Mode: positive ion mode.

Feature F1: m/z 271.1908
# Intense, 30-100%
215.1281 [C11H19O4+ (C4H8 lost)], 271.1899 [C15H27O4+ (precursor)]
# Moderate, 10-30%
81.0701 [C6H9+ (C9H18O4 lost)], 95.0855 [C7H11+ (C8H16O4 lost)], 97.1014 [C7H13+ (C8H14O4 lost)], 109.1014 [C8H13+ (C7H14O4 lost)], 125.0963 [C8H13O+ (C7H14O3 lost)]
# Faint, 0-10%
79.0545 [C6H7+ (C9H20O4 lost)], 83.0858 [C6H11+ (C9H16O4 lost)], 99.0440 [C5H7O2+ (C10H20O2 lost)], 107.0858 [C8H11+ (C7H16O4 lost)], 111.0803 [C7H11O+ (C8H16O3 lost)], 119.0858 [C9H11+ (C6H16O4 lost)], 121.1015 [C9H13+ (C6H14O4 lost)], 173.1177 [C9H17O3+ (C6H10O lost)], 189.1127 [C9H17O4+ (C6H10 lost)], 197.1172 [C11H17O3+ (C4H10O lost)], 253.1802 [C15H25O3+ (H2O lost)]
Best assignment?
Ion formula C15H27O4+; adduct and structure open. Confidence 0.94. Elutes at 9.5 min.

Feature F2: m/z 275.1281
# Intense, 30-100%
105.0336 [C7H5O+ (C9H14O3 lost)], 215.1069 [C14H15O2+ (C2H4O2 lost)], 243.1019 [C15H15O3+ (CH4O lost)]
# Moderate, 10-30%
169.1013 [C13H13+ (C3H6O4 lost)], 171.1169 [C13H15+ (C3H4O4 lost)], 197.0963 [C14H13O+ (C2H6O3 lost)]
# Faint, 0-10%
95.0491, 143.0856, 155.0706 [C8H11O3+ (C8H8O lost)], 173.0600, 187.1117 [C13H15O+ (C3H4O3 lost)], 210.9510, 229.1226 [C15H17O2+ (CH2O2 lost)], 257.1547, 275.1281 [C16H19O4+ (precursor)]
Best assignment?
Ion formula C16H19O4+; adduct and structure open. Confidence 0.99. Elutes at 9.6 min.

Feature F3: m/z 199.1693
# Intense, 30-100%
111.1169 [C8H15+ (C4H8O2 lost)]
# Moderate, 10-30%
125.0027, 158.1540
# Faint, 0-10%
81.0701, 83.0857 [C6H11+ (C6H12O2 lost)], 93.0701 [C7H9+ (C5H14O2 lost)], 97.0075, 99.0442, 106.9919, 107.0857, 111.0805, 121.1016, 135.0807, 139.0749, 143.0858, 158.0029, 176.0135, 181.1223
Best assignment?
Ion formula C12H23O2+; adduct and structure open. Confidence 0.97. Elutes at 9.7 min.

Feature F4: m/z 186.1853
# Intense, 30-100%
186.1853 [C11H24NO+ (precursor)]
# Moderate, 10-30%
88.0759 [C4H10NO+ (C7H14 lost)], 116.1070 [C6H14NO+ (C5H10 lost)]
# Faint, 0-10%
81.0697 [C6H9+ (C5H15NO lost)], 83.0857 [C6H11+ (C5H13NO lost)], 84.9598, 85.0651 [C5H9O+ (C6H15N lost)], 85.1013 [C6H13+ (C5H11NO lost)], 95.0857 [C7H11+ (C4H13NO lost)], 102.0915 [C5H12NO+ (C6H12 lost)], 107.0859, 109.1008 [C8H13+ (C3H11NO lost)], 121.9661, 123.1165 [C9H15+ (C2H9NO lost)], 130.0741, 130.1229 [C7H16NO+ (C4H8 lost)], 144.9824, 171.0804
Which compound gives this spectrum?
Likely formula C11H23NO ([M+H]+, ion C11H24NO+). Confidence 0.96. Elutes at 9.7 min.
Possible structures for C11H23NO [M+H]+ (probability): undecanamide, CCCCCCCCCCC(N)=O, p=0.49 | something else, p=0.51

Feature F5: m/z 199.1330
# Intense, 30-100%
109.1013 [C8H13+ (C3H6O3 lost)], 199.1330 [C11H19O3+ (precursor)]
# Moderate, 10-30%
83.0857 [C6H11+ (C5H8O3 lost)]
# Faint, 0-10%
81.0702 [C6H9+ (C5H10O3 lost)], 85.0649 [C5H9O+ (C6H10O2 lost)], 91.0544 [C7H7+ (C4H12O3 lost)], 93.0700 [C7H9+ (C4H10O3 lost)], 95.0857 [C7H11+ (C4H8O3 lost)], 97.1012 [C7H13+ (C4H6O3 lost)], 99.0441 [C5H7O2+ (C6H12O lost)], 107.0857 [C8H11+ (C3H8O3 lost)], 111.0805 [C7H11O+ (C4H8O2 lost)], 111.1169 [C8H15+ (C3H4O3 lost)], 119.0857 [C9H11+ (C2H8O3 lost)], 121.1013 [C9H13+ (C2H6O3 lost)], 158.1541, 163.1484, 181.1588
What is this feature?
Ion formula C11H19O3+; adduct and structure open. Confidence 1.00. Elutes at 10.1 min.

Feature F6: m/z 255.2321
# Intense, 30-100%
81.0701 [C6H9+ (C10H22O2 lost)], 83.0857 [C6H11+ (C10H20O2 lost)], 85.1013 [C6H13+ (C10H18O2 lost)], 93.0700 [C7H9+ (C9H22O2 lost)], 95.0856 [C7H11+ (C9H20O2 lost)], 97.0651 [C6H9O+ (C10H22O lost)], 97.1013 [C7H13+ (C9H18O2 lost)], 107.0856 [C8H11+ (C8H20O2 lost)], 109.1013 [C8H13+ (C8H18O2 lost)], 111.0805 [C7H11O+ (C9H20O lost)], 121.1014 [C9H13+ (C7H18O2 lost)], 125.0962 [C8H13O+ (C8H18O lost)], 135.1170 [C10H15+ (C6H16O2 lost)], 149.1326, 163.1483, 195.1380, 219.2110 [C16H27+ (2 H2O lost)], 237.2216 [C16H29O+ (H2O lost)]
Best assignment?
Ion formula C16H31O2+; adduct and structure open. Confidence 1.00. Elutes at 10.2 min.

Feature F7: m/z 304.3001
# Intense, 30-100%
304.3002 [C21H38N+ (precursor)]
# Moderate, 10-30%
91.0543 [C7H7+], 212.2374 [C14H30N+ (C7H8 lost)]
What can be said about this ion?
[M]+ of C21H38N: Benzododecinium, CCCCCCCCCCCC[N+](C)(C)Cc1ccccc1, or an isomer much like it. Confidence 0.97. Elutes at 10.5 min.
Possible structures for C21H38N [M]+ (probability): Benzododecinium, CCCCCCCCCCCC[N+](C)(C)Cc1ccccc1, p=0.97 | something else, p=0.03

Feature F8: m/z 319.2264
# Intense, 30-100%
319.2252 [C20H31O3+ (precursor)]
# Moderate, 10-30%
273.2217 [C19H29O+ (CH2O2 lost)]
# Faint, 0-10%
81.0701 [C6H9+], 93.0701 [C7H9+], 95.0857 [C7H11+], 107.0857 [C8H11+], 109.1012 [C8H13+], 119.0855 [C9H11+], 121.1014 [C9H13+ (C11H18O3 lost)], 123.1165 [C9H15+ (C11H16O3 lost)], 133.1011 [C10H13+ (C10H18O3 lost)], 147.1169 [C11H15+ (C9H16O3 lost)], 151.1121 [C10H15O+ (C10H16O2 lost)], 199.1480 [C15H19+ (C5H12O3 lost)], 217.1595 [C15H21O+ (C5H10O2 lost)], 255.2111 [C19H27+ (CH2O2 + H2O lost)], 263.1645 [C16H23O3+ (C4H8 lost)], 301.2164 [C20H29O2+ (H2O lost)]
What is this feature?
Ion formula C20H31O3+; adduct and structure open. Class: Prenol lipids. Confidence 1.00. Elutes at 10.5 min.

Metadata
Source given for the study: environmental samples
MS platform: Q Exactive
Material: aerosol filter extract
Data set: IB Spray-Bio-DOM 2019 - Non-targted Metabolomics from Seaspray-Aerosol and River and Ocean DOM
